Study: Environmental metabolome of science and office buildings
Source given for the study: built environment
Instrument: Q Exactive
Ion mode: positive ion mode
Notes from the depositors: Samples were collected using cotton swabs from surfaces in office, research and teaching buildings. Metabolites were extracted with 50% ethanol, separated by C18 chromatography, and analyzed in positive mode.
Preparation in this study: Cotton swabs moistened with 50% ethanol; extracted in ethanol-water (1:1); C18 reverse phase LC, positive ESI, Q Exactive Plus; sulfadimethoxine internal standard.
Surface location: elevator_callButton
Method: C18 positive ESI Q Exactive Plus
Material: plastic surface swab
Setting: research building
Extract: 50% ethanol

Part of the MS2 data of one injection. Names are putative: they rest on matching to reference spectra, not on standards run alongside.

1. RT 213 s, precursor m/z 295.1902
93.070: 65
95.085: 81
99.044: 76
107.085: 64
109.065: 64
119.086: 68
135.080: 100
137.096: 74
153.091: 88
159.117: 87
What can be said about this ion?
C17H27O4+; most likely C17H26O4 as [M+H]+. No structure assigned.
Assigned peaks: 93.070 C7H9+; 95.085 C7H11+; 99.044 C5H7O2+; 107.085 C8H11+; 109.065 C7H9O+; 119.086 C9H11+; 135.080 C9H11O+; 137.096 C9H13O+; 153.091 C9H13O2+; 159.117 C12H15+

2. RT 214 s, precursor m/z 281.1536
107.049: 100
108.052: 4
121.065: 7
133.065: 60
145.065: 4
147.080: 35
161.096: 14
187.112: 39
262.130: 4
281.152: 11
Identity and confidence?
The ion is C19H21O2+.
Assigned peaks: 107.049 C7H7O+; 121.065 C8H9O+; 133.065 C9H9O+; 147.080 C10H11O+; 161.096 C11H13O+; 187.112 C13H15O+; 281.152 precursor

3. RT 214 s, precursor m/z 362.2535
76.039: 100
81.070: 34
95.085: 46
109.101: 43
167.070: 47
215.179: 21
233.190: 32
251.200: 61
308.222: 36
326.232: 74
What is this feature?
C18H36NO6+; most likely C18H35NO6 as [M+H]+. No structure assigned. Class: Carboxylic acids and derivatives.
Assigned peaks: 76.039 C2H6NO2+; 81.070 C6H9+; 95.085 C7H11+; 109.101 C8H13+; 167.070 C9H11O3+; 215.179 C16H23+; 233.190 C16H25O+; 251.200 C16H27O2+; 308.222 C18H30NO3+; 326.232 C18H32NO4+
Possible structures for C18H35NO6 [M+H]+ (probability): O=C(O)CNC(=O)CCCCCCCC(O)C(O)CCCCCCO (in silico) 0.16; none of these 0.84

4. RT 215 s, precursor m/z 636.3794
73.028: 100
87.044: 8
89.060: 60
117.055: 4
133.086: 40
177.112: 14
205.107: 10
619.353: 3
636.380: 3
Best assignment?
C27H58NO15+; most likely C27H54O15 as [M+NH4]+. No structure assigned. Class: Carboxylic acids and derivatives.
Assigned peaks: 73.028 C3H5O2+; 87.044 C4H7O2+; 89.060 C4H9O2+; 133.086 C6H13O3+; 177.112 C8H17O4+; 205.107 C9H17O5+; 636.380 precursor
Possible structures for C27H54O15 [M+NH4]+ (probability): O=C(O)CCOCCOCCOCCOCCOCCOCCOCCOCCOCCOCCOCCOCCO 0.16; O=COCCOCCOCCOCCOCCOCCOCCOCCOCCOCCOCCOCCOCCO (in silico) 0.11; COC(=O)COCCOCCOCCOCCOCCOCCOCCOCCOCCOCCOCCOCCO 0.07; none of these 0.66

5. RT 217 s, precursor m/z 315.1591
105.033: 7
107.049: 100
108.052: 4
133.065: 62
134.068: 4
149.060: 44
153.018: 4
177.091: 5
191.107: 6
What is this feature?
Level 3: C19H22O4 | [M+H]+ | Platyphyllonol or isomer | O=C(CCc1ccc(O)cc1)CC(O)CCc1ccc(O)cc1 The isomer 1-(3,4-dihydroxyphenyl)-7-(4-hydroxyphenyl)heptan-3-one (O=C(CCCCc1ccc(O)cc1)CCc1ccc(O)c(O)c1) fits about as well. Compound class: Phenylpropanoids and polyketides > Diarylheptanoids.
Assigned peaks: 107.049 C7H7O+; 133.065 C9H9O+

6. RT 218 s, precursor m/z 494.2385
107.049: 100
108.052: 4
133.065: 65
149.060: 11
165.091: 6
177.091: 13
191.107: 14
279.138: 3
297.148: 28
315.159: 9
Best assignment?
C25H32O9, seen as [M+NH4]+. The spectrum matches 1,7-bis(4-hydroxyphenyl)-5-[(2R,3R,4S,5S,6R)-3,4,5-trihydroxy-6-(hydroxymethyl)oxan-2-yl]oxyheptan-3-one, O=C(CCc1ccc(O)cc1)CC(CCc1ccc(O)cc1)OC1OC(CO)C(O)C(O)C1O (MSI level 2). Regioisomers cannot be ruled out by MS2. Belongs to Phenylpropanoids and polyketides > Diarylheptanoids.
Assigned peaks: 107.049 C7H7O+; 133.065 C9H9O+; 149.060 C9H9O2+; 165.091 C10H13O2+; 177.091 C11H13O2+; 191.107 C12H15O2+; 297.148 C19H21O3+; 315.159 C19H23O4+

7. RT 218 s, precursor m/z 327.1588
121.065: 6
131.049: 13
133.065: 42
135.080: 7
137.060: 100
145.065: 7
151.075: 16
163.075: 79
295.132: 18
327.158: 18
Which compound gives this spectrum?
The ion is C20H23O4+.
Assigned peaks: 121.065 C8H9O+; 131.049 C9H7O+; 133.065 C9H9O+; 135.080 C9H11O+; 137.060 C8H9O2+; 145.065 C10H9O+; 151.075 C9H11O2+; 163.075 C10H11O2+; 295.132 C19H19O3+; 327.158 precursor
Possible structures (probability): Secoisolariciresinol, COc1cc(CC(CO)C(CO)Cc2ccc(O)c(OC)c2)ccc1O as [M+H-2H2O]+ 0.30; COc1ccc2c(c1)CC(C1COc3ccc(OC)cc3C1)CO2 as [M+H]+ 0.03; none of these 0.67

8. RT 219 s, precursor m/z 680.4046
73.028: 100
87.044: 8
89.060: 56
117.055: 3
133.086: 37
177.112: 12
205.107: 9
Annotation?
C29H62NO16+; most likely C29H58O16 as [M+NH4]+. No structure assigned. Class: Carboxylic acids and derivatives.
Assigned peaks: 73.028 C3H5O2+; 87.044 C4H7O2+; 89.060 C4H9O2+; 133.086 C6H13O3+; 177.112 C8H17O4+; 205.107 C9H17O5+
Possible structures for C29H58O16 [M+NH4]+ (probability): O=COCCOCCOCCOCCOCCOCCOCCOCCOCCOCCOCCOCCOCCOCCO (in silico) 0.18; O=C(O)CCOCCOCCOCCOCCOCCOCCOCCOCCOCCOCCOCCOCCOCCO 0.07; COC(=O)COCCOCCOCCOCCOCCOCCOCCOCCOCCOCCOCCOCCOCCO 0.04; none of these 0.71

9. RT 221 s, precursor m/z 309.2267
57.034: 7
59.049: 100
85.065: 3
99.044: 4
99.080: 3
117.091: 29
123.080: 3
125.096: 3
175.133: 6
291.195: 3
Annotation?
C15H33O6+; most likely C15H32O6 as [M+H]+. No structure assigned. Class: Organooxygen compounds.
Assigned peaks: 57.034 C3H5O+; 59.049 C3H7O+; 99.044 C5H7O2+; 117.091 C6H13O2+; 175.133 C9H19O3+
Possible structures for C15H32O6 [M+H]+ (probability): PPG (5), CC(O)COC(C)COC(C)COC(C)COC(C)CO 0.12; none of these 0.88

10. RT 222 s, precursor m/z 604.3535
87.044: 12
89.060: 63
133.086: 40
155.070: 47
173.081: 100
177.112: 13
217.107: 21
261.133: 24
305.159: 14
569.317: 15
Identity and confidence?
C26H54NO14+; most likely C26H50O14 as [M+NH4]+. No structure assigned.
Assigned peaks: 87.044 C4H7O2+; 89.060 C4H9O2+; 133.086 C6H13O3+; 155.070 C8H11O3+; 173.081 C8H13O4+; 177.112 C8H17O4+; 217.107 C10H17O5+; 261.133 C12H21O6+; 305.159 C14H25O7+; 569.317 C26H49O13+
Possible structures for C26H50O14 [M+NH4]+ (probability): O=C(O)CCCCC(=O)OCCOCCOCCOCCOCCOCCOCCOCCOCCOCCO 0.43; none of these 0.57

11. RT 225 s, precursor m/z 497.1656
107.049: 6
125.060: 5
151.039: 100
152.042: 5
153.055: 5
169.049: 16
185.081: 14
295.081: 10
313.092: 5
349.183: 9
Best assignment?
The ion is C23H29O12+. Class: Tannins.
Assigned peaks: 107.049 C7H7O+; 125.060 C7H9O2+; 151.039 C8H7O3+; 153.055 C8H9O3+; 169.049 C8H9O4+; 185.081 C9H13O4+; 295.081 C14H15O7+; 313.092 C14H17O8+

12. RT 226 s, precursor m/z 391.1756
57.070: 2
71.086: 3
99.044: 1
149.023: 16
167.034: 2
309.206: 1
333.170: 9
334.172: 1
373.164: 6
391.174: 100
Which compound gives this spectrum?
Formula only (level 4): C21H26O7, [M+H]+.
Assigned peaks: 57.070 C4H9+; 71.086 C5H11+; 99.044 C5H7O2+; 149.023 C8H5O3+; 167.034 C8H7O4+; 333.170 C19H25O5+; 373.164 C21H25O6+; 391.174 precursor

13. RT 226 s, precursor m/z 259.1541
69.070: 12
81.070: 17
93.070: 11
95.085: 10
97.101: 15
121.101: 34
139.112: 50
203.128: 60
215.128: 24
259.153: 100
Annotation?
Ion formula probably C13H23O5+.
Assigned peaks: 69.070 C5H9+; 81.070 C6H9+; 93.070 C7H9+; 95.085 C7H11+; 97.101 C7H13+; 121.101 C9H13+; 139.112 C9H15O+; 203.128 C10H19O4+; 215.128 C11H19O4+; 259.153 precursor

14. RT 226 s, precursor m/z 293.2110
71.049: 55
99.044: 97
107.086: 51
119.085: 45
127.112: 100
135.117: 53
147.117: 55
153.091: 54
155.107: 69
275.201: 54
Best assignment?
The ion is C18H29O3+.
Assigned peaks: 71.049 C4H7O+; 99.044 C5H7O2+; 107.086 C8H11+; 119.085 C9H11+; 127.112 C8H15O+; 135.117 C10H15+; 147.117 C11H15+; 153.091 C9H13O2+; 155.107 C9H15O2+; 275.201 C18H27O2+

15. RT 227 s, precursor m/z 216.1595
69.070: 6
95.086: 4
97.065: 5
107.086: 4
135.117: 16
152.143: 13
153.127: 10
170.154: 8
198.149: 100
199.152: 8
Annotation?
Level 3: related to the [M+H]+ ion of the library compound, CCCC(C)CC(CN)CC(=O)O, with +CO (+27.9949 Da). Likely C11H21NO3, observed as [M+H]+. Treat the relationship as a lead only.
Assigned peaks: 69.070 C5H9+; 95.086 C7H11+; 97.065 C6H9O+; 107.086 C8H11+; 135.117 C10H15+; 152.143 C10H18N+; 153.127 C10H17O+; 170.154 C10H20NO+; 198.149 C11H20NO2+

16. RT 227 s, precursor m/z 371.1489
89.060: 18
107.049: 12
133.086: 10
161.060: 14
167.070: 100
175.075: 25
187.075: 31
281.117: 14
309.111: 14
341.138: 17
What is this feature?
Ion formula probably C21H23O6+.
Assigned peaks: 107.049 C7H7O+; 161.060 C10H9O2+; 167.070 C9H11O3+; 175.075 C11H11O2+; 187.075 C12H11O2+; 281.117 C18H17O3+; 309.111 C19H17O4+; 341.138 C20H21O5+

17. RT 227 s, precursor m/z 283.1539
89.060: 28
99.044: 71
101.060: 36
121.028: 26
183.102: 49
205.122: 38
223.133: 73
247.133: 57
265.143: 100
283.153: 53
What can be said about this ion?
The ion is C15H23O5+.
Assigned peaks: 89.060 C4H9O2+; 99.044 C5H7O2+; 101.060 C5H9O2+; 121.028 C7H5O2+; 183.102 C10H15O3+; 205.122 C13H17O2+; 223.133 C13H19O3+; 247.133 C15H19O3+; 265.143 C15H21O4+; 283.153 precursor

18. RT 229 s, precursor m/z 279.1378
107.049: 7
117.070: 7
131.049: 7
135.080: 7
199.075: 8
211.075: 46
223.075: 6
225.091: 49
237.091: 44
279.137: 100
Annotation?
The ion is C19H19O2+.
Assigned peaks: 107.049 C7H7O+; 117.070 C9H9+; 131.049 C9H7O+; 135.080 C9H11O+; 199.075 C13H11O2+; 211.075 C14H11O2+; 223.075 C15H11O2+; 225.091 C15H13O2+; 237.091 C16H13O2+; 279.137 precursor

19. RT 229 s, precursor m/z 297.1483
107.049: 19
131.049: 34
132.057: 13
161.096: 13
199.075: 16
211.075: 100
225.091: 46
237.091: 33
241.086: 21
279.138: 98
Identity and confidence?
The ion is C19H21O3+.
Assigned peaks: 107.049 C7H7O+; 131.049 C9H7O+; 132.057 C9H8O+•; 161.096 C11H13O+; 199.075 C13H11O2+; 211.075 C14H11O2+; 225.091 C15H13O2+; 237.091 C16H13O2+; 241.086 C15H13O3+; 279.138 C19H19O2+

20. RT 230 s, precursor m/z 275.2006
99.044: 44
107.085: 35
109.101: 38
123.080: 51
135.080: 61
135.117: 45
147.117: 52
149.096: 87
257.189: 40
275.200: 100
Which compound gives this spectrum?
The ion is C18H27O2+.
Assigned peaks: 99.044 C5H7O2+; 107.085 C8H11+; 109.101 C8H13+; 123.080 C8H11O+; 135.080 C9H11O+; 135.117 C10H15+; 147.117 C11H15+; 149.096 C10H13O+; 257.189 C18H25O+; 275.200 precursor

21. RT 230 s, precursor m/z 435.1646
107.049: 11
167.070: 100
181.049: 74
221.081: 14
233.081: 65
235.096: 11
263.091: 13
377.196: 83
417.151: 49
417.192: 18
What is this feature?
C22H27O9+; most likely C22H26O9 as [M+H]+. No structure assigned. Class: Furanoid lignans.
Assigned peaks: 107.049 C7H7O+; 167.070 C9H11O3+; 181.049 C9H9O4+; 221.081 C12H13O4+; 233.081 C13H13O4+; 235.096 C13H15O4+; 263.091 C14H15O5+
Possible structures for C22H26O9 [M+H]+ (probability): Ciwujiatone, COc1cc(C(=O)C2COC(c3cc(OC)c(O)c(OC)c3)C2CO)cc(OC)c1O 0.49; none of these 0.51

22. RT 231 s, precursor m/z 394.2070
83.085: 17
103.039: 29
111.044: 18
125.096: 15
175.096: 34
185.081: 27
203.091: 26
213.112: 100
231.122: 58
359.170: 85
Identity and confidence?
C17H32NO9+; most likely C17H28O9 as [M+NH4]+. No structure assigned.
Assigned peaks: 83.085 C6H11+; 103.039 C4H7O3+; 111.044 C6H7O2+; 125.096 C8H13O+; 175.096 C8H15O4+; 185.081 C9H13O4+; 203.091 C9H15O5+; 213.112 C11H17O4+; 231.122 C11H19O5+; 359.170 C17H27O8+

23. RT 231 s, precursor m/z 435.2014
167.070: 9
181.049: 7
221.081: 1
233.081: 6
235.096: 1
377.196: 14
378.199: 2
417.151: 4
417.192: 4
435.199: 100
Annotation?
Formula only (level 4): C23H30O8, [M+H]+.
Assigned peaks: 167.070 C9H11O3+; 181.049 C9H9O4+; 221.081 C12H13O4+; 233.081 C13H13O4+; 235.096 C13H15O4+; 377.196 C21H29O6+; 417.192 C23H29O7+; 435.199 precursor

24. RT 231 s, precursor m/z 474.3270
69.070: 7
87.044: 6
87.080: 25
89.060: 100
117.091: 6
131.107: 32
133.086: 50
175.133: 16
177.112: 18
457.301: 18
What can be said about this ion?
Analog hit: undecaethylene glycol | OCCOCCOCCOCCOCCOCCOCCOCCOCCOCCOCCO | [M+NH4]+ | delta -46.0055 | -CH2O2. Ion C21H48NO10+, neutral C21H44O10. The scaffold is a hypothesis.
Assigned peaks: 87.044 C4H7O2+; 87.080 C5H11O+; 89.060 C4H9O2+; 131.107 C7H15O2+; 133.086 C6H13O3+; 175.133 C9H19O3+; 177.112 C8H17O4+; 457.301 C21H45O10+

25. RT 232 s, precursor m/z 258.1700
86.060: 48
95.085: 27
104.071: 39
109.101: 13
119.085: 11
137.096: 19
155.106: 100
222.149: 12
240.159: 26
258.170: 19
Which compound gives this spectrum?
C13H24NO4+; most likely C13H23NO4 as [M+H]+. No structure assigned.
Assigned peaks: 86.060 C4H8NO+; 95.085 C7H11+; 104.071 C4H10NO2+; 109.101 C8H13+; 119.085 C9H11+; 137.096 C9H13O+; 155.106 C9H15O2+; 222.149 C13H20NO2+; 240.159 C13H22NO3+; 258.170 precursor

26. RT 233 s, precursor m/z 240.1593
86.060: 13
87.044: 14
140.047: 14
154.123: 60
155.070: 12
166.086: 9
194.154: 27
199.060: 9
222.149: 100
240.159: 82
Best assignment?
The ion is C13H22NO3+.
Assigned peaks: 86.060 C4H8NO+; 87.044 C4H7O2+; 140.047 C7H8O3+•; 154.123 C9H16NO+; 155.070 C8H11O3+; 166.086 C9H12NO2+; 194.154 C12H20NO+; 222.149 C13H20NO2+; 240.159 precursor

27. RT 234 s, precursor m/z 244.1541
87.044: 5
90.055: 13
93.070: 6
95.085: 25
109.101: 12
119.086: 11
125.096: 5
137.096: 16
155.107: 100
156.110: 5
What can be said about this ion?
The ion is C12H22NO4+.
Assigned peaks: 87.044 C4H7O2+; 90.055 C3H8NO2+; 93.070 C7H9+; 95.085 C7H11+; 109.101 C8H13+; 119.086 C9H11+; 125.096 C8H13O+; 137.096 C9H13O+; 155.107 C9H15O2+

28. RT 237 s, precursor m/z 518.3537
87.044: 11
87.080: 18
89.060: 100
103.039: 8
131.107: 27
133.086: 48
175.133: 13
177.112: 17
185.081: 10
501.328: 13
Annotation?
C23H52NO11+; most likely C23H48O11 as [M+NH4]+. No structure assigned. Class: Organooxygen compounds.
Assigned peaks: 87.044 C4H7O2+; 87.080 C5H11O+; 89.060 C4H9O2+; 103.039 C4H7O3+; 131.107 C7H15O2+; 133.086 C6H13O3+; 175.133 C9H19O3+; 177.112 C8H17O4+; 185.081 C9H13O4+
Possible structures for C23H48O11 [M+NH4]+ (probability): CCCOCCOCCOCCOCCOCCOCCOCCOCCOCCOCCO 0.22; CC(C)OCCOCCOCCOCCOCCOCCOCCOCCOCCOCCO 0.18; none of these 0.60

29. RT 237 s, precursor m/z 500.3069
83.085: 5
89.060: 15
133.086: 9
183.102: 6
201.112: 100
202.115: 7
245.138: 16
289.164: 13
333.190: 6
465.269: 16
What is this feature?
C22H46NO11+; most likely C22H42O11 as [M+NH4]+. No structure assigned.
Assigned peaks: 83.085 C6H11+; 89.060 C4H9O2+; 133.086 C6H13O3+; 183.102 C10H15O3+; 201.112 C10H17O4+; 245.138 C12H21O5+; 465.269 C22H41O10+

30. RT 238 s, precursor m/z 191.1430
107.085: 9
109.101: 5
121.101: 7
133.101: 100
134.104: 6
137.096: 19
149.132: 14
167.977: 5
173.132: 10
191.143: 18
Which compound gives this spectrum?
The ion is C13H19O+.
Assigned peaks: 107.085 C8H11+; 109.101 C8H13+; 121.101 C9H13+; 133.101 C10H13+; 137.096 C9H13O+; 149.132 C11H17+; 173.132 C13H17+; 191.143 precursor
